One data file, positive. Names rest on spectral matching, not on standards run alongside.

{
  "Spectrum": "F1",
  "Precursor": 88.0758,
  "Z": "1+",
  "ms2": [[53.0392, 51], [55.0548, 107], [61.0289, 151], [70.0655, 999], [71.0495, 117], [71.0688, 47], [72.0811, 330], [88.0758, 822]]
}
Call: C4H10NO+; most likely C4H9NO as [M+H]+. No structure assigned. Elutes at 2.5 min.
Structure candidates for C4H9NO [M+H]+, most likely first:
Isobutyramide, CC(C)C(N)=O 38%
3-aminobutan-2-one, CC(=O)C(C)N 5%
not listed 57%
Assigned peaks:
88.0758 C4H10NO+ (precursor)
71.0495 C4H7O+ loss of NH3
70.0655 C4H8N+ loss of H2O
53.0392 C4H5+ loss of H2O + NH3

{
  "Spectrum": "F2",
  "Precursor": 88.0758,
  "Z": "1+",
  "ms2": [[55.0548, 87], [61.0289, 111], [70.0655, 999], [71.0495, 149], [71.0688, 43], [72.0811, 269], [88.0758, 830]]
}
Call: C4H10NO+; most likely C4H9NO as [M+H]+. No structure assigned. Elutes at 2.7 min.
Structure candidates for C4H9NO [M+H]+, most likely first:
Isobutyramide, CC(C)C(N)=O 38%
3-aminobutan-2-one, CC(=O)C(C)N 5%
not listed 57%
Assigned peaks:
88.0758 C4H10NO+ (precursor)
71.0495 C4H7O+ loss of NH3
70.0655 C4H8N+ loss of H2O

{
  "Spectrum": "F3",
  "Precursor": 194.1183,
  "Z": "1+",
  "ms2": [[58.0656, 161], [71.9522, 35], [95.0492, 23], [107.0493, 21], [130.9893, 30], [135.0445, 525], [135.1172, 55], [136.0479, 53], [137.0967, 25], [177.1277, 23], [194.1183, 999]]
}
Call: Composition C11H16NO2+; not identified further. Elutes at 2.9 min.
Structure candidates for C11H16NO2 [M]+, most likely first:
(4-carboxyphenyl)methyl-trimethylazanium, C[N+](C)(C)Cc1ccc(C(=O)O)cc1 30%
not listed 70%
Assigned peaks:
194.1183 C11H16NO2+ (precursor)
137.0967 C9H13O+ loss of C2H3NO
135.1172 C10H15+ loss of CHNO2
135.0445 C8H7O2+ loss of C3H9N
107.0493 C7H7O+ loss of C4H9NO
95.0492 C6H7O+ loss of C5H9NO
58.0656 C3H8N+

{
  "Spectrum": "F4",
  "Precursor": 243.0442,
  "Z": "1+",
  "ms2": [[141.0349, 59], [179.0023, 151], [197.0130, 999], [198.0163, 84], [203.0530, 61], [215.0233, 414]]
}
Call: Unassigned. Elutes at 2.5 min.

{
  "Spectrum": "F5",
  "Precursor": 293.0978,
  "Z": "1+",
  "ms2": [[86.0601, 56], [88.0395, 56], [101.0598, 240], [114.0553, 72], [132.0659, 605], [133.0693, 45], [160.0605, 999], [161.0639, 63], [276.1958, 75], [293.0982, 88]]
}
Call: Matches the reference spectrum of EDTA. Formula C10H16N2O8, ion [M+H]+, structure O=C(O)CN(CCN(CC(=O)O)CC(=O)O)CC(=O)O. Elutes at 3.2 min.
Assigned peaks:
293.0982 C10H17N2O8+ (precursor)
160.0605 C6H10NO4+ from *CCN(CC(=O)O)CC(=O)O
132.0659 C5H10NO3+
114.0553 C5H8NO2+
88.0395 C3H6NO2+
86.0601 C4H8NO+

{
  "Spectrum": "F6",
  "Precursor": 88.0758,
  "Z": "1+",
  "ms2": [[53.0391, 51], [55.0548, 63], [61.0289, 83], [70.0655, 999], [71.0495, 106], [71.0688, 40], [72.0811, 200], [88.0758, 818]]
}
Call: C4H10NO+; most likely C4H9NO as [M+H]+. No structure assigned. Elutes at 3.0 min.
Structure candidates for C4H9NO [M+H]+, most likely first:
Isobutyramide, CC(C)C(N)=O 38%
3-aminobutan-2-one, CC(=O)C(C)N 5%
not listed 57%
Assigned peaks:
88.0758 C4H10NO+ (precursor)
71.0495 C4H7O+ loss of NH3
70.0655 C4H8N+ loss of H2O
53.0391 C4H5+ loss of H2O + NH3

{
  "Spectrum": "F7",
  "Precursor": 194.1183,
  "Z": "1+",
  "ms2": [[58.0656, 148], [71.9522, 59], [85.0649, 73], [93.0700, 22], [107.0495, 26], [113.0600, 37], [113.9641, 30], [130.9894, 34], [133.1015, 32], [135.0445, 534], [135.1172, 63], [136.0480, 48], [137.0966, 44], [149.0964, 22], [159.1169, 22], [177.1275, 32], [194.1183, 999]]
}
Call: Composition C11H16NO2+; not identified further. Elutes at 2.7 min.
Structure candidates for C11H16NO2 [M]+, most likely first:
(4-carboxyphenyl)methyl-trimethylazanium, C[N+](C)(C)Cc1ccc(C(=O)O)cc1 30%
not listed 70%
Assigned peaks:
194.1183 C11H16NO2+ (precursor)
149.0964 C10H13O+ loss of CH3NO
137.0966 C9H13O+ loss of C2H3NO
135.1172 C10H15+ loss of CHNO2
135.0445 C8H7O2+ loss of C3H9N
133.1015 C10H13+ loss of CH3NO2
113.0600 C6H9O2+ loss of C5H7N
107.0495 C7H7O+ loss of C4H9NO
93.0700 C7H9+
85.0649 C5H9O+
58.0656 C3H8N+

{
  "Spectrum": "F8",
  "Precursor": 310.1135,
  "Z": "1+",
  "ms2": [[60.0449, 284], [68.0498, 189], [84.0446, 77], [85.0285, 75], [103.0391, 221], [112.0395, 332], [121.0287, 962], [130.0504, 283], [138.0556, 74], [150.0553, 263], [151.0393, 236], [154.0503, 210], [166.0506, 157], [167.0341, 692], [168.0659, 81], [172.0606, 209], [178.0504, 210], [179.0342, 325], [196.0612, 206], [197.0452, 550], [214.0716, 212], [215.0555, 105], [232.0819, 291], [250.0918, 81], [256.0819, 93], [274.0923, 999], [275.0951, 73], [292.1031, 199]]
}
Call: [M+H]+, C11H19NO9, CC(O)=NC1C(O)CC(O)(C(=O)O)OC1C(O)C(O)CO, N-acetylneuraminate [level 2] Alternative with the same formula: Aceneuramic acid (CC(=O)NC(C(O)CC(=O)C(=O)O)C(O)C(O)C(O)CO). Elutes at 2.4 min.
Assigned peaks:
292.1031 C11H18NO8+ loss of H2O
274.0923 C11H16NO7+ loss of 2 H2O
256.0819 C11H14NO6+ loss of 3 H2O
250.0918 C9H16NO7+ loss of C2H4O2
232.0819 C9H14NO6+ loss of C2H6O3
215.0555 C9H11O6+ loss of C2H9NO3
214.0716 C9H12NO5+ loss of C2H8O4
197.0452 C9H9O5+
196.0612 C9H10NO4+
179.0342 C9H7O4+
178.0504 C9H8NO3+
172.0606 C7H10NO4+
168.0659 C8H10NO3+
167.0341 C8H7O4+
166.0506 C8H8NO3+
154.0503 C7H8NO3+
151.0393 C8H7O3+
150.0553 C8H8NO2+
138.0556 C7H8NO2+
130.0504 C5H8NO3+
121.0287 C7H5O2+
112.0395 C5H6NO2+
103.0391 C4H7O3+
85.0285 C4H5O2+
84.0446 C4H6NO+
68.0498 C4H6N+
60.0449 C2H6NO+

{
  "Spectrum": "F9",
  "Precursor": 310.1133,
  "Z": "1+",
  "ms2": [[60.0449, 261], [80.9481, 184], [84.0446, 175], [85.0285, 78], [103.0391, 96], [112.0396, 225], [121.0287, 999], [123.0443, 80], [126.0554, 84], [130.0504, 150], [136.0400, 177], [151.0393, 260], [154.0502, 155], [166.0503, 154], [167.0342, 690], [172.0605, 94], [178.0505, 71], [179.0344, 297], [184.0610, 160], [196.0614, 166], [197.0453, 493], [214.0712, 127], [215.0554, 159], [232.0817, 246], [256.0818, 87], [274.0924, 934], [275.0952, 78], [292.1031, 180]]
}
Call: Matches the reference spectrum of N-acetylneuraminate. Formula C11H19NO9, ion [M+H]+, structure CC(O)=NC1C(O)CC(O)(C(=O)O)OC1C(O)C(O)CO. Could also be Aceneuramic acid (CC(=O)NC(C(O)CC(=O)C(=O)O)C(O)C(O)C(O)CO). Elutes at 2.6 min.
Assigned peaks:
292.1031 C11H18NO8+ loss of H2O
274.0924 C11H16NO7+ loss of 2 H2O
256.0818 C11H14NO6+ loss of 3 H2O
232.0817 C9H14NO6+ loss of C2H6O3
215.0554 C9H11O6+ loss of C2H9NO3
214.0712 C9H12NO5+ loss of C2H8O4
197.0453 C9H9O5+
196.0614 C9H10NO4+
184.0610 C8H10NO4+
179.0344 C9H7O4+
178.0505 C9H8NO3+
172.0605 C7H10NO4+
167.0342 C8H7O4+
166.0503 C8H8NO3+
154.0502 C7H8NO3+
151.0393 C8H7O3+
136.0400 C7H6NO2+
130.0504 C5H8NO3+
126.0554 C6H8NO2+
123.0443 C7H7O2+
121.0287 C7H5O2+
112.0396 C5H6NO2+
103.0391 C4H7O3+
85.0285 C4H5O2+
84.0446 C4H6NO+
60.0449 C2H6NO+

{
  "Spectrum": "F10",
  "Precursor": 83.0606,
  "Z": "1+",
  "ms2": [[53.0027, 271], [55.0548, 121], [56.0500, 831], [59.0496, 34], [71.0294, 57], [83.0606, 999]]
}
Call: C4H7N2+; most likely C4H6N2 as [M+H]+. No structure assigned. Elutes at 2.4 min.
Structure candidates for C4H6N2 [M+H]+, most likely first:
Fomepizole, Cc1cn[nH]c1 47%
4-methylimidazole, Cc1cnc[nH]1 6%
not listed 47%
Assigned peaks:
83.0606 C4H7N2+ (precursor)
56.0500 C3H6N+ loss of HCN

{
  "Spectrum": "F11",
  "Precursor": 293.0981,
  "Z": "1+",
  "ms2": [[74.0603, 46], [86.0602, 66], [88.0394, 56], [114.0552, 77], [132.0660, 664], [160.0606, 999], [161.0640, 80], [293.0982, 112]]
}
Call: Putatively EDTA (C10H16N2O8, [M+H]+): O=C(O)CN(CCN(CC(=O)O)CC(=O)O)CC(=O)O. Elutes at 2.8 min.
Assigned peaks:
293.0982 C10H17N2O8+ (precursor)
160.0606 C6H10NO4+ from *CCN(CC(=O)O)CC(=O)O
132.0660 C5H10NO3+
114.0552 C5H8NO2+
88.0394 C3H6NO2+
86.0602 C4H8NO+
74.0603 C3H8NO+

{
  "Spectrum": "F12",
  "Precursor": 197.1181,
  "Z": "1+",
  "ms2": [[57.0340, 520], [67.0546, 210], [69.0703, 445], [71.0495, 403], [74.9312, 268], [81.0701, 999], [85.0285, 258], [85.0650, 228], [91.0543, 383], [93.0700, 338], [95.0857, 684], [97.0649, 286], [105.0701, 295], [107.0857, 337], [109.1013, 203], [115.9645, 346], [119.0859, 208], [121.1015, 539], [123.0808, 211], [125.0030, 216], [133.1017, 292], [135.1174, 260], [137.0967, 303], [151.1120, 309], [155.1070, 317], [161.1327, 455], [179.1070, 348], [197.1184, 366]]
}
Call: Composition C11H17O3+; not identified further. Elutes at 2.7 min.
Assigned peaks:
197.1184 C11H17O3+ (precursor)
179.1070 C11H15O2+ loss of H2O
155.1070 C9H15O2+ loss of C2H2O
151.1120 C10H15O+ loss of CH2O2
137.0967 C9H13O+ loss of C2H4O2
135.1174 C10H15+ loss of CH2O3
133.1017 C10H13+ loss of CH2O2 + H2O
123.0808 C8H11O+ loss of C3H6O2
121.1015 C9H13+ loss of C2H4O3
119.0859 C9H11+ loss of C2H6O3
109.1013 C8H13+ loss of C3H4O3
107.0857 C8H11+ loss of C3H6O3
105.0701 C8H9+ loss of C3H8O3
97.0649 C6H9O+
95.0857 C7H11+
93.0700 C7H9+
91.0543 C7H7+
85.0650 C5H9O+
85.0285 C4H5O2+
81.0701 C6H9+
71.0495 C4H7O+
69.0703 C5H9+
67.0546 C5H7+
57.0340 C3H5O+

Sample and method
Species: Mus musculus
Instrument: Q Exactive
Time: 10 weeks
Material: blood plasma
Title: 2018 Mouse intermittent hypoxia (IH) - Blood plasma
Keywords: intermittent hypoxia, Blood plasma
